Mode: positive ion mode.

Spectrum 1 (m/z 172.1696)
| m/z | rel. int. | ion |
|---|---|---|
| 172.170 | 100 | precursor |
| 150.014 | 24 |  |
| 148.977 | 7 |  |
| 132.004 | 8 |  |
| 130.967 | 6 |  |
| 128.143 | 10 | C8H18N+ loss of C2H4O |
| 122.019 | 15 |  |
| 109.101 | 4 | C8H13+ loss of C2H9NO |
| 102.091 | 11 | C5H12NO+ loss of C5H10 |
| 101.115 | 3 |  |
| 100.112 | 42 | C6H14N+ loss of C4H8O |
| 97.065 | 3 |  |
| 89.071 | 4 |  |
| 88.076 | 22 | C4H10NO+ loss of C6H12 |
| 86.096 | 4 | C5H12N+ loss of C5H10O |
| 74.060 | 7 | C3H8NO+ loss of C7H14 |
| 72.045 | 4 | C3H6NO+ |
| 57.070 | 6 | C4H9+ |
Which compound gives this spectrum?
Ion C10H22NO+, likely [M+H]+ of C10H21NO; structure open. Confidence 0.96. RT = 266 s.
Structure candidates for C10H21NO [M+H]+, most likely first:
  N,N-Dimethyloctanamide, CCCCCCCC(=O)N(C)C: 8%
  N-pentylpentanamide, CCCCCNC(=O)CCCC: 5%
  Decanamide, CCCCCCCCCC(N)=O: 5%
  other: 82%

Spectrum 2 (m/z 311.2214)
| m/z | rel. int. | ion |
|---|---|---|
| 293.211 | 17 | C18H29O3+ loss of H2O |
| 275.200 | 10 | C18H27O2+ loss of 2 H2O |
| 269.135 | 11 |  |
| 255.122 | 14 |  |
| 238.115 | 10 |  |
| 237.112 | 72 |  |
| 209.117 | 100 | C12H17O3+ |
| 155.107 | 15 | C9H15O2+ |
| 133.101 | 13 | C10H13+ |
| 111.080 | 11 | C7H11O+ |
| 109.101 | 16 | C8H13+ |
| 107.086 | 11 | C8H11+ |
| 97.101 | 11 | C7H13+ |
| 95.086 | 12 | C7H11+ |
| 83.086 | 13 | C6H11+ |
| 71.086 | 13 | C5H11+ |
| 67.055 | 14 | C5H7+ |
| 57.070 | 15 | C4H9+ |
Annotation?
The ion is C18H31O4+. Confidence 0.99. RT = 273 s

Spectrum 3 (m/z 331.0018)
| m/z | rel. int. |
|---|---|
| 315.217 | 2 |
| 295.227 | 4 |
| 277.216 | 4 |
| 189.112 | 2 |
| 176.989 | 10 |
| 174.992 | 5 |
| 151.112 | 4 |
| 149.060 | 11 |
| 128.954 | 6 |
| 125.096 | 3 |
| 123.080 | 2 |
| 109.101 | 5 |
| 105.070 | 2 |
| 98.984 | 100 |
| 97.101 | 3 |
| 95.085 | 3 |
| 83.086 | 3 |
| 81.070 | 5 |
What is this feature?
No annotation. RT = 277 s

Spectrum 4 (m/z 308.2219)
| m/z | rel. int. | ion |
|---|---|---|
| 291.195 | 10 | C18H27O3+ loss of NH3 |
| 290.211 | 17 | C18H28NO2+ loss of H2O |
| 272.201 | 15 | C18H26NO+ loss of 2 H2O |
| 227.164 | 37 | C13H23O3+ loss of C5H7N |
| 209.154 | 42 | C13H21O2+ loss of C5H9NO |
| 151.112 | 13 | C10H15O+ |
| 149.133 | 12 | C11H17+ |
| 145.101 | 14 | C11H13+ |
| 135.100 | 14 |  |
| 134.097 | 100 | C9H12N+ |
| 133.101 | 11 | C10H13+ |
| 128.115 | 10 |  |
| 127.112 | 79 | C8H15O+ |
| 123.081 | 13 | C8H11O+ |
| 121.101 | 9 | C9H13+ |
| 109.101 | 74 | C8H13+ |
| 91.889 | 13 |  |
| 71.049 | 12 | C4H7O+ |
Which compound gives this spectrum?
The ion is C18H30NO3+. Confidence 0.99. RT = 279 s

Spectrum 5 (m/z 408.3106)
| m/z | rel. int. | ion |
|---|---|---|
| 391.284 | 23 | C24H39O4+ loss of NH3 |
| 374.277 | 20 |  |
| 373.274 | 63 | C24H37O3+ loss of H2O + NH3 |
| 356.267 | 19 |  |
| 355.263 | 67 | C24H35O2+ loss of 2 H2O + NH3 |
| 337.252 | 25 | C24H33O+ loss of H9NO3 |
| 319.242 | 8 |  |
| 310.261 | 28 |  |
| 309.258 | 100 | C23H33+ loss of CH9NO4 |
| 215.180 | 12 | C16H23+ |
| 213.164 | 7 | C16H21+ |
| 201.164 | 8 | C15H21+ |
| 199.148 | 8 | C15H19+ |
| 149.133 | 20 | C11H17+ |
| 147.117 | 7 | C11H15+ |
| 145.101 | 40 | C11H13+ |
| 109.101 | 7 | C8H13+ |
| 107.085 | 7 | C8H11+ |
Best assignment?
Tentative: 12-Ketolithocholic acid (C24H38O4, [M+NH4]+), CC(CCC(=O)O)C1CCC2C3CCC4CC(O)CCC4(C)C3CC(=O)C12C, or a close isomer. Compound class: Lipids and lipid-like molecules / Steroids and steroid derivatives. RT = 279 s

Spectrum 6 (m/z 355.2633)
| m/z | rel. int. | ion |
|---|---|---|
| 355.263 | 64 | precursor |
| 337.253 | 15 | C24H33O+ loss of H2O |
| 310.260 | 22 |  |
| 309.258 | 100 | C23H33+ loss of CH2O2 |
| 288.922 | 19 |  |
| 220.934 | 56 |  |
| 173.133 | 10 | C13H17+ |
| 149.133 | 41 | C11H17+ |
| 147.117 | 19 | C11H15+ |
| 146.105 | 11 |  |
| 145.101 | 61 | C11H13+ |
| 109.101 | 13 | C8H13+ |
| 107.086 | 12 | C8H11+ |
| 95.085 | 24 | C7H11+ |
| 93.070 | 13 | C7H9+ |
| 90.977 | 86 |  |
| 82.945 | 11 |  |
| 81.070 | 21 | C6H9+ |
Which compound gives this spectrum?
The ion is C24H35O2+. Confidence 1.00. RT = 282 s.
Structure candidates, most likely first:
  12-Ketolithocholic acid, CC(CCC(=O)O)C1CCC2C3CCC4CC(O)CCC4(C)C3CC(=O)C12C as [M+H-2H2O]+: 16%
  CC(C=CC(=O)O)C1CCC2C3CCC4CCCCC4(C)C3CC(=O)C12C as [M+H-H2O]+: 5%
  other: 79%

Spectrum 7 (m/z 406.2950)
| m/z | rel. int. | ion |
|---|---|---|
| 390.272 | 5 |  |
| 389.268 | 19 | C24H37O4+ loss of NH3 |
| 372.261 | 30 |  |
| 371.258 | 100 | C24H35O3+ loss of H2O + NH3 |
| 354.250 | 5 |  |
| 353.247 | 20 | C24H33O2+ loss of 2 H2O + NH3 |
| 335.237 | 9 | C24H31O+ loss of H9NO3 |
| 326.256 | 19 |  |
| 325.252 | 69 | C23H33O+ loss of CH7NO3 |
| 307.242 | 8 | C23H31+ loss of CH9NO4 |
| 213.164 | 4 |  |
| 211.148 | 4 |  |
| 199.148 | 4 | C15H19+ |
| 165.127 | 4 |  |
| 161.132 | 4 | C12H17+ |
| 148.120 | 3 |  |
| 147.117 | 33 | C11H15+ |
| 145.101 | 11 | C11H13+ |
Identity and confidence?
The ion is C24H40NO4+. Likely class: Steroids and steroid derivatives. Confidence 1.00. RT = 286 s

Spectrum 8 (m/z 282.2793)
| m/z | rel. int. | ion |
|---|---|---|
| 282.279 | 100 | precursor |
| 240.268 | 26 | C16H34N+ loss of C2H2O |
| 153.998 | 8 |  |
| 136.085 | 8 |  |
| 111.117 | 19 | C8H15+ |
| 107.086 | 11 | C8H11+ |
| 99.044 | 10 |  |
| 97.101 | 19 | C7H13+ |
| 95.086 | 13 | C7H11+ |
| 89.060 | 12 |  |
| 85.101 | 11 | C6H13+ |
| 83.086 | 36 | C6H11+ |
| 71.086 | 20 | C5H11+ |
| 70.073 | 8 |  |
| 69.070 | 29 | C5H9+ |
| 60.045 | 12 | C2H6NO+ |
| 57.070 | 24 | C4H9+ |
| 55.055 | 12 | C4H7+ |
Best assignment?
The ion is C18H36NO+. Confidence 1.00. RT = 288 s.
Structure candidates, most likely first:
  N-[(E)-hexadec-2-enyl]acetamide, CCCCCCCCCCCCCC=CCNC(C)=O as [M+H]+: 25%
  N-[(2S,3R)-3-hydroxyhexadecan-2-yl]acetamide, CCCCCCCCCCCCCC(O)C(C)NC(C)=O as [M+H-H2O]+: 8%
  other: 67%

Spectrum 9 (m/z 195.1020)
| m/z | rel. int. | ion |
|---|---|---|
| 172.978 | 23 |  |
| 168.074 | 12 |  |
| 167.070 | 100 | C9H11O3+ loss of C2H4 |
| 149.962 | 18 |  |
| 149.060 | 30 | C9H9O2+ loss of C2H6O |
| 135.044 | 12 | C8H7O2+ loss of C3H8O |
| 133.086 | 10 |  |
| 131.974 | 15 |  |
| 131.951 | 16 |  |
| 126.972 | 14 |  |
| 125.964 | 10 |  |
| 123.080 | 12 | C8H11O+ loss of C3H4O2 |
| 113.964 | 44 |  |
| 102.948 | 10 |  |
| 95.049 | 90 | C6H7O+ |
| 93.070 | 9 | C7H9+ |
| 89.060 | 35 |  |
| 58.066 | 9 |  |
What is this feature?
Ion C11H15O3+, likely [M+H]+ of C11H14O3; structure open. Confidence 0.99. RT = 292 s.
Structure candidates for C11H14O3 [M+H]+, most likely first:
  Ethyl 4-ethoxybenzoate, CCOC(=O)c1ccc(OCC)cc1: 41%
  other: 59%

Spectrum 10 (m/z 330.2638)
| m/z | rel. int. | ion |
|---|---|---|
| 295.227 | 34 | C18H31O3+ loss of H2O + NH3 |
| 277.216 | 63 | C18H29O2+ loss of 2 H2O + NH3 |
| 173.118 | 45 | C9H17O3+ |
| 155.107 | 48 | C9H15O2+ |
| 149.132 | 30 | C11H17+ |
| 139.112 | 45 | C9H15O+ |
| 135.117 | 30 | C10H15+ |
| 119.086 | 31 | C9H11+ |
| 109.101 | 73 | C8H13+ |
| 107.086 | 51 | C8H11+ |
| 95.086 | 76 | C7H11+ |
| 93.070 | 74 | C7H9+ |
| 83.086 | 42 | C6H11+ |
| 81.070 | 100 | C6H9+ |
| 79.054 | 32 | C6H7+ |
| 71.086 | 31 | C5H11+ |
| 69.070 | 54 | C5H9+ |
| 67.055 | 73 | C5H7+ |
What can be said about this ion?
The ion is C18H36NO4+. Confidence 1.00. RT = 294 s

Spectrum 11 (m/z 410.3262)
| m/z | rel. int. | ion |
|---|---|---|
| 358.282 | 27 |  |
| 357.279 | 100 | C24H37O2+ loss of 2 H2O + NH3 |
| 339.269 | 10 | C24H35O+ loss of H9NO3 |
| 321.258 | 8 | C24H33+ loss of H11NO4 |
| 261.185 | 9 |  |
| 247.169 | 11 |  |
| 215.179 | 17 | C16H23+ |
| 187.148 | 9 | C14H19+ |
| 163.148 | 9 | C12H19+ |
| 149.133 | 17 | C11H17+ |
| 135.117 | 12 | C10H15+ |
| 133.102 | 12 | C10H13+ |
| 121.101 | 14 | C9H13+ |
| 109.101 | 13 | C8H13+ |
| 107.086 | 9 | C8H11+ |
| 95.086 | 14 | C7H11+ |
| 93.070 | 9 | C7H9+ |
| 81.070 | 13 | C6H9+ |
Annotation?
Formula C24H40O4, ion [M+NH4]+. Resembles Deoxycholic acid (CC(CCC(=O)O)C1CCC2C3CCC4CC(O)CCC4(C)C3CC(O)C12C) but not peak for peak; possibly an isomer. Could also be ChenoDeoxyCholic acid (CC(CCC(=O)O)C1CCC2C3C(O)CC4CC(O)CCC4(C)C3CCC12C). Compound class: Lipids and lipid-like molecules > Steroids and steroid derivatives. RT = 297 s

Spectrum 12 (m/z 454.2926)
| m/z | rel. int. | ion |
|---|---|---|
| 393.239 | 5 |  |
| 314.277 | 23 |  |
| 313.274 | 100 | C19H37O3+ |
| 282.279 | 10 | C18H36NO+ |
| 273.806 | 3 |  |
| 167.963 | 4 |  |
| 155.011 | 11 | C3H8O5P+ |
| 123.117 | 4 |  |
| 109.065 | 4 |  |
| 109.030 | 3 |  |
| 95.086 | 5 | C7H11+ |
| 85.101 | 4 |  |
| 83.086 | 5 | C6H11+ |
| 81.070 | 7 | C6H9+ |
| 71.086 | 6 | C5H11+ |
| 62.060 | 27 | C2H8NO+ |
| 57.070 | 6 | C4H9+ |
| 57.034 | 4 | C3H5O+ |
Annotation?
Fragments are those of a lysophosphatidylethanolamine. Mass fits LPE 16:0, C21H44NO7P, as [M+H]+. RT = 313 s

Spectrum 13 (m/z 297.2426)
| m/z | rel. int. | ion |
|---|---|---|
| 279.232 | 100 | C18H31O2+ loss of H2O |
| 233.226 | 26 | C17H29+ loss of CH2O2 + H2O |
| 203.179 | 34 | C15H23+ loss of C3H10O3 |
| 162.998 | 34 |  |
| 149.133 | 41 | C11H17+ |
| 137.096 | 38 | C9H13O+ |
| 123.117 | 31 | C9H15+ |
| 121.101 | 43 | C9H13+ |
| 111.117 | 31 | C8H15+ |
| 109.101 | 96 | C8H13+ |
| 97.065 | 30 | C6H9O+ |
| 95.085 | 85 | C7H11+ |
| 90.977 | 40 |  |
| 82.945 | 37 |  |
| 81.070 | 36 | C6H9+ |
| 71.086 | 43 | C5H11+ |
| 69.070 | 46 | C5H9+ |
| 57.070 | 43 | C4H9+ |
Which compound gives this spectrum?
The ion is C18H33O3+. Confidence 0.99. RT = 322 s

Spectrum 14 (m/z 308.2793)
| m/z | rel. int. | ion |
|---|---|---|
| 291.253 | 23 | C16H35O4+ loss of NH3 |
| 291.195 | 44 |  |
| 245.190 | 7 |  |
| 193.123 | 8 |  |
| 179.107 | 17 |  |
| 165.091 | 33 |  |
| 151.097 | 73 | C6H15O4+ |
| 133.086 | 17 |  |
| 109.101 | 8 | C8H13+ |
| 93.070 | 10 | C7H9+ |
| 90.977 | 21 |  |
| 89.060 | 100 |  |
| 85.101 | 22 | C6H13+ |
| 83.086 | 10 | C6H11+ |
| 71.086 | 42 | C5H11+ |
| 69.070 | 10 | C5H9+ |
| 67.055 | 10 | C5H7+ |
| 57.070 | 28 | C4H9+ |
Best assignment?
Ion C16H38NO4+, likely [M+NH4]+ of C16H34O4; structure open. Likely class: Organooxygen compounds. Confidence 0.92. RT = 325 s.
Structure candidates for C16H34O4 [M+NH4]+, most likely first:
  2-[2-(2-decoxyethoxy)ethoxy]ethanol, CCCCCCCCCCOCCOCCOCCO: 49%
  2-[2-[2-(8-methylnonoxy)ethoxy]ethoxy]ethanol, CC(C)CCCCCCCOCCOCCOCCO: 14%
  2-[2-[2-(3-methylnonoxy)ethoxy]ethoxy]ethanol, CCCCCCC(C)CCOCCOCCOCCO: 6%
  2-[2-[2-(7-methylnonoxy)ethoxy]ethoxy]ethanol, CCC(C)CCCCCCOCCOCCOCCO: 4%
  other: 27%

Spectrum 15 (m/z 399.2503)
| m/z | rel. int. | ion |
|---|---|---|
| 359.294 | 8 |  |
| 300.165 | 6 |  |
| 299.162 | 39 | C12H28O6P+ (*OP(=O)(OCCOCCCC)OCCOCCCC) |
| 200.077 | 6 |  |
| 199.073 | 100 | C6H16O5P+ |
| 149.133 | 7 | C11H17+ |
| 143.011 | 16 | C2H8O5P+ |
| 135.117 | 11 | C10H15+ |
| 128.954 | 5 |  |
| 109.101 | 5 | C8H13+ |
| 101.096 | 40 | C6H13O+ (*CCOCCCC) |
| 98.984 | 15 | H4O4P+ |
| 95.086 | 10 | C7H11+ |
| 83.086 | 36 | C6H11+ |
| 81.070 | 7 | C6H9+ |
| 59.050 | 8 | C3H7O+ |
| 57.070 | 68 | C4H9+ (*CCCC) |
| 55.055 | 28 | C4H7+ |
What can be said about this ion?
C18H39O7P, seen as [M+H]+; assigned to Tri(butoxyethyl)phosphate, CCCCOCCOP(=O)(OCCOCCCC)OCCOCCCC. Likely class: Organic phosphoric acids and derivatives. Confidence 0.94. RT = 337 s.
Structure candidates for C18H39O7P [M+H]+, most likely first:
  Tri(butoxyethyl)phosphate, CCCCOCCOP(=O)(OCCOCCCC)OCCOCCCC: 94%
  other: 6%

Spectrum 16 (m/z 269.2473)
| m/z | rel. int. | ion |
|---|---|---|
| 269.247 | 17 | precursor |
| 191.180 | 23 | C14H23+ loss of C3H10O2 |
| 163.148 | 19 |  |
| 149.133 | 25 |  |
| 137.133 | 47 | C10H17+ |
| 135.117 | 24 | C10H15+ |
| 127.112 | 24 | C8H15O+ |
| 123.117 | 75 | C9H15+ |
| 121.101 | 22 | C9H13+ |
| 111.117 | 25 | C8H15+ |
| 109.101 | 100 | C8H13+ |
| 107.086 | 19 | C8H11+ |
| 97.101 | 32 | C7H13+ |
| 95.085 | 44 | C7H11+ |
| 83.086 | 42 | C6H11+ |
| 81.070 | 21 | C6H9+ |
| 69.070 | 70 | C5H9+ |
| 55.055 | 16 | C4H7+ |
What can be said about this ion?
Ion C17H33O2+, likely [M+H]+ of C17H32O2; structure open. Confidence 0.86. RT = 341 s.
Structure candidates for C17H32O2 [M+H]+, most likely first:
  CC(O)CC1C(C)(O)CCC2C(C)(C)CCCC21C: 16%
  other: 84%

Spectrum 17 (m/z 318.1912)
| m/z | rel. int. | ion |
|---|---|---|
| 151.096 | 74 | C6H15O4+ |
| 127.075 | 36 | C7H11O2+ |
| 123.081 | 67 | C8H11O+ |
| 115.075 | 55 | C6H11O2+ |
| 113.060 | 35 | C6H9O2+ |
| 111.044 | 28 | C6H7O2+ |
| 109.101 | 28 | C8H13+ |
| 109.065 | 34 | C7H9O+ |
| 101.060 | 78 | C5H9O2+ |
| 99.044 | 82 | C5H7O2+ |
| 97.065 | 100 | C6H9O+ |
| 95.086 | 86 | C7H11+ |
| 90.977 | 33 |  |
| 89.060 | 63 | C4H9O2+ |
| 85.101 | 66 | C6H13+ |
| 71.086 | 74 | C5H11+ |
| 69.070 | 49 | C5H9+ |
| 57.070 | 92 | C4H9+ |
What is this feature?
Ion C15H28NO6+, likely [M+NH4]+ of C15H24O6; structure open. Confidence 0.97. RT = 345 s

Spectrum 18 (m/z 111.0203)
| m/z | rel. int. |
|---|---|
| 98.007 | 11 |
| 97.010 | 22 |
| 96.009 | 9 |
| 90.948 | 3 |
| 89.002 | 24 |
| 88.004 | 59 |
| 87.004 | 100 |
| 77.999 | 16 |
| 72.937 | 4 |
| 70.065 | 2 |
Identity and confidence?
Unassigned. RT = 346 s

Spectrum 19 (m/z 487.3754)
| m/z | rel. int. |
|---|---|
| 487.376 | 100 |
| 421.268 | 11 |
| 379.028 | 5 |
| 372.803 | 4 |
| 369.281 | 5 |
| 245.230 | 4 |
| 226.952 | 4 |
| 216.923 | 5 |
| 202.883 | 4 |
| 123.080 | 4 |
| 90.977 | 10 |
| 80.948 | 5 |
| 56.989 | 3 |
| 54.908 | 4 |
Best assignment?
Unassigned. RT = 348 s

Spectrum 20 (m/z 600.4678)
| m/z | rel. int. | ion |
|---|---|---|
| 506.958 | 5 |  |
| 482.751 | 5 |  |
| 468.190 | 6 |  |
| 413.660 | 5 |  |
| 244.988 | 6 |  |
| 221.239 | 6 |  |
| 177.112 | 17 | C8H17O4+ |
| 133.086 | 55 | C6H13O3+ |
| 117.091 | 10 | C6H13O2+ |
| 99.117 | 5 |  |
| 91.890 | 9 |  |
| 91.888 | 11 |  |
| 89.060 | 100 | C4H9O2+ |
| 87.044 | 8 |  |
| 85.101 | 29 | C6H13+ |
| 73.065 | 10 | C4H9O+ |
| 71.086 | 36 | C5H11+ |
| 57.070 | 39 | C4H9+ |
What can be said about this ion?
[M+NH4]+ of C30H62O10. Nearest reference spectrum Polidocanol, CCCCCCCCCCCCOCCOCCOCCOCCOCCOCCOCCOCCOCCO; the fit is partial, so an isomer is as likely. Branching and double-bond position are not determined by this spectrum. Compound class: Organic oxygen compounds > Organooxygen compounds. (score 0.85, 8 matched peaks). RT = 350 s

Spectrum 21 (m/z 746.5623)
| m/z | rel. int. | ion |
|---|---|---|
| 221.138 | 4 | C10H21O5+ |
| 177.112 | 16 | C8H17O4+ |
| 134.089 | 3 |  |
| 133.086 | 64 | C6H13O3+ |
| 131.070 | 6 | C6H11O3+ |
| 117.091 | 12 | C6H13O2+ |
| 111.117 | 3 |  |
| 99.117 | 4 |  |
| 97.101 | 3 |  |
| 91.888 | 4 |  |
| 90.063 | 3 |  |
| 89.060 | 100 | C4H9O2+ |
| 87.044 | 14 | C4H7O2+ |
| 85.101 | 27 | C6H13+ |
| 73.065 | 9 | C4H9O+ |
| 71.086 | 40 | C5H11+ |
| 69.070 | 6 | C5H9+ |
| 57.070 | 40 | C4H9+ |
Which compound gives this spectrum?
Ion C37H80NO13+, likely [M+NH4]+ of C37H76O13; structure open. Likely class: Organooxygen compounds. Confidence 0.98. RT = 351 s.
Structure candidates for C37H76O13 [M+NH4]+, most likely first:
  CCCCCCCCCCCCCOCCOCCOCCOCCOCCOCCOCCOCCOCCOCCOCCOCCO: 30%
  CC(C)CCCCCCCCCCOCCOCCOCCOCCOCCOCCOCCOCCOCCOCCOCCOCCO: 6%
  other: 64%

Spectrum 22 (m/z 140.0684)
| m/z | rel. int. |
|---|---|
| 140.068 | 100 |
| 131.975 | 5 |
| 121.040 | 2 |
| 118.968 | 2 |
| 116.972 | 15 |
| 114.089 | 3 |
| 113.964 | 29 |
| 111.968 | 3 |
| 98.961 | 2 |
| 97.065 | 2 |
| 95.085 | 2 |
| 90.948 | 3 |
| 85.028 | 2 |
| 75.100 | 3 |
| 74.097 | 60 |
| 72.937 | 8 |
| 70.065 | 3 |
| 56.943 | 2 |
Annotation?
Unknown. RT = 353 s

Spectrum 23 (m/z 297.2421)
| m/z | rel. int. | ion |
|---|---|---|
| 279.232 | 42 | C18H31O2+ loss of H2O |
| 261.221 | 16 | C18H29O+ loss of 2 H2O |
| 251.237 | 18 | C17H31O+ loss of CH2O2 |
| 233.227 | 22 | C17H29+ loss of CH2O2 + H2O |
| 183.138 | 100 | C11H19O2+ |
| 153.127 | 38 | C10H17O+ |
| 135.117 | 35 | C10H15+ |
| 123.117 | 13 | C9H15+ |
| 121.101 | 37 | C9H13+ |
| 109.101 | 31 | C8H13+ |
| 107.086 | 25 | C8H11+ |
| 95.086 | 46 | C7H11+ |
| 93.070 | 27 | C7H9+ |
| 83.086 | 33 | C6H11+ |
| 81.070 | 48 | C6H9+ |
| 69.070 | 40 | C5H9+ |
| 67.055 | 28 | C5H7+ |
| 55.018 | 13 | C3H3O+ |
What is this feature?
The ion is C18H33O3+. Confidence 1.00. RT = 355 s

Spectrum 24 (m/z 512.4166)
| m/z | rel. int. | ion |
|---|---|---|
| 328.204 | 4 |  |
| 327.201 | 26 | C14H31O8+ |
| 283.175 | 2 |  |
| 239.149 | 2 |  |
| 221.138 | 4 |  |
| 177.112 | 14 | C8H17O4+ |
| 134.089 | 4 |  |
| 133.086 | 71 | C6H13O3+ |
| 90.063 | 4 |  |
| 89.060 | 100 | C4H9O2+ |
| 87.044 | 4 | C4H7O2+ |
| 85.101 | 4 | C6H13+ |
| 71.086 | 5 | C5H11+ |
| 57.070 | 7 | C4H9+ |
What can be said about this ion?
Ion C26H58NO8+, likely [M+NH4]+ of C26H54O8; structure open. Likely class: Organooxygen compounds. Confidence 0.95. RT = 356 s.
Structure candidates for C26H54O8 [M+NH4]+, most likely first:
  Dodecylheptaglycol, CCCCCCCCCCCCOCCOCCOCCOCCOCCOCCOCCO: 30%
  CCCCCCCCCCC(C)OCCOCCOCCOCCOCCOCCOCCO (in silico): 5%
  other: 65%

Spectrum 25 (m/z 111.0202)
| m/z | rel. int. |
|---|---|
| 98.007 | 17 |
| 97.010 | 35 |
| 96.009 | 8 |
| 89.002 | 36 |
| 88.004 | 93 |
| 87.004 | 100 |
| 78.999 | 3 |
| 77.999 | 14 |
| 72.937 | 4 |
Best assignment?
No annotation. RT = 360 s

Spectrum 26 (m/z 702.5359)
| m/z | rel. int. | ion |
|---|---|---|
| 226.951 | 4 |  |
| 221.138 | 3 |  |
| 177.112 | 14 | C8H17O4+ |
| 134.089 | 3 |  |
| 133.086 | 57 | C6H13O3+ |
| 131.070 | 4 |  |
| 117.091 | 8 | C6H13O2+ |
| 113.133 | 3 |  |
| 111.117 | 3 |  |
| 99.117 | 4 |  |
| 90.063 | 5 |  |
| 89.060 | 100 | C4H9O2+ |
| 87.044 | 11 | C4H7O2+ |
| 85.101 | 24 | C6H13+ |
| 73.065 | 7 | C4H9O+ |
| 71.086 | 39 | C5H11+ |
| 69.070 | 5 | C5H9+ |
| 57.070 | 37 | C4H9+ |
Which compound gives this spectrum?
Ion C35H76NO12+, likely [M+NH4]+ of C35H72O12; structure open. Likely class: Organooxygen compounds. Confidence 0.96. RT = 362 s.
Structure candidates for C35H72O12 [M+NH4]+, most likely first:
  CCCCCCCCCCCCCOCCOCCOCCOCCOCCOCCOCCOCCOCCOCCOCCO: 30%
  CC(C)CCCCCCCCCCOCCOCCOCCOCCOCCOCCOCCOCCOCCOCCOCCO: 8%
  other: 62%

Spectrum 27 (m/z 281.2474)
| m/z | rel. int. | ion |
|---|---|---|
| 141.128 | 30 | C9H17O+ |
| 133.101 | 14 | C10H13+ |
| 123.117 | 32 | C9H15+ |
| 119.086 | 12 | C9H11+ |
| 111.117 | 11 | C8H15+ |
| 109.101 | 32 | C8H13+ |
| 107.086 | 25 | C8H11+ |
| 97.101 | 38 | C7H13+ |
| 95.085 | 52 | C7H11+ |
| 91.054 | 11 | C7H7+ |
| 83.086 | 50 | C6H11+ |
| 81.070 | 89 | C6H9+ |
| 79.054 | 19 | C6H7+ |
| 71.086 | 95 | C5H11+ |
| 69.070 | 47 | C5H9+ |
| 67.055 | 48 | C5H7+ |
| 57.070 | 100 | C4H9+ |
| 55.055 | 24 | C4H7+ |
Which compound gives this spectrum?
The ion is C18H33O2+. Confidence 1.00. RT = 365 s

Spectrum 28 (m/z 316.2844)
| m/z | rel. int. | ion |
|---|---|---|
| 300.261 | 25 |  |
| 299.258 | 100 | C18H35O3+ loss of NH3 |
| 263.237 | 31 | C18H31O+ loss of 2 H2O + NH3 |
| 245.226 | 32 | C18H29+ loss of H9NO3 |
| 141.128 | 49 |  |
| 133.101 | 17 | C10H13+ |
| 123.117 | 30 | C9H15+ |
| 111.117 | 23 | C8H15+ |
| 109.101 | 25 | C8H13+ |
| 107.086 | 17 | C8H11+ |
| 97.101 | 47 | C7H13+ |
| 95.085 | 28 | C7H11+ |
| 83.086 | 42 | C6H11+ |
| 81.070 | 52 | C6H9+ |
| 71.086 | 47 | C5H11+ |
| 69.070 | 32 | C5H9+ |
| 67.055 | 22 | C5H7+ |
| 57.070 | 51 | C4H9+ |
Which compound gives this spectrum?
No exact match. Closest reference: Neodihydroprotolichesterinic acid, CC1C(=O)OC(CCCCCCCCCC(C)(C)C)C1C(=O)O ([M+NH4]+ 344.2795), shifted by -27.9949 (-CO). Formula C18H34O3, [M+NH4]+. The scaffold is a hypothesis. RT = 366 s

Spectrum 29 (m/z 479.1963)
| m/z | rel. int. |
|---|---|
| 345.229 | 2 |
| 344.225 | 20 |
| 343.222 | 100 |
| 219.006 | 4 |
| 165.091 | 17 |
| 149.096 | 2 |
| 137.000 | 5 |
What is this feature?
Not annotated. RT = 366 s

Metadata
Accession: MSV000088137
